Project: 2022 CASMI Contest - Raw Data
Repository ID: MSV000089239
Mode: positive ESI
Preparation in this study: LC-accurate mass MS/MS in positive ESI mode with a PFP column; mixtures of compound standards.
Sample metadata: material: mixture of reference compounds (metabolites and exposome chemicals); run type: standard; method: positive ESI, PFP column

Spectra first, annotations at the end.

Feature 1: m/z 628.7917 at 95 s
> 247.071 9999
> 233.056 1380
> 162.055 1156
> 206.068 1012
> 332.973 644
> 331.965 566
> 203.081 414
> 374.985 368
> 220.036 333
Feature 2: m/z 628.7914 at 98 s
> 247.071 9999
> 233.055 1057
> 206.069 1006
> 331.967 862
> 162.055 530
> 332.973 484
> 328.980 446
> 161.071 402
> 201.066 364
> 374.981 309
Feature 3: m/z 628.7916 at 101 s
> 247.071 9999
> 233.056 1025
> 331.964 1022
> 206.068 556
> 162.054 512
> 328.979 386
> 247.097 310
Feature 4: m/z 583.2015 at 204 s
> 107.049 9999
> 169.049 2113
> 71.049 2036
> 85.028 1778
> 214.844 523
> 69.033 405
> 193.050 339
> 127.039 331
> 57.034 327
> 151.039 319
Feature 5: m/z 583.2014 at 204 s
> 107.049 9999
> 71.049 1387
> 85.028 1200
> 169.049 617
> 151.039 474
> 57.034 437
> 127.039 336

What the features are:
1 (628.7917): [M+H]+ of Metrizoic acid (C12H11I3N2O4); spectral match. CC(=O)Nc1c(I)c(C(=O)O)c(I)c(N(C)C(C)=O)c1I
2 (628.7914): Metrizoic acid, C12H11I3N2O4, [M+H]+, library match (level 2). SMILES C(C)(=O)Nc1c(I)c(C(=O)O)c(I)c(N(C)C(C)=O)c1I
3 (628.7916): Not annotated.
4 (583.2015): Level 3: C27H34O14 | [M+H]+ | naringin dihydrochalcone or isomer | CC1OC(OC2C(Oc3cc(O)c(C(=O)CCc4ccc(O)cc4)c(O)c3)OC(CO)C(O)C2O)C(O)C(O)C1O.
Peak formulas, by exact mass: 57.034 = C3H5O+; 69.033 = C4H5O+; 71.049 = C4H7O+; 85.028 = C4H5O2+; 107.049 = C7H7O+; 127.039 = C6H7O3+; 151.039 = C8H7O3+; 169.049 = C8H9O4+; 193.050 = C10H9O4+
5 (583.2014): Tentative: naringin dihydrochalcone (C27H34O14, [M+H]+), C1(OC2C(Oc3cc(O)c(C(=O)CCc4ccc(O)cc4)c(O)c3)OC(CO)C(O)C2O)OC(C)C(O)C(O)C1O, or a close isomer.
Peak formulas, by exact mass: 57.034 = C3H5O+; 71.049 = C4H7O+; 85.028 = C4H5O2+; 107.049 = C7H7O+; 127.039 = C6H7O3+; 151.039 = C8H7O3+; 169.049 = C8H9O4+
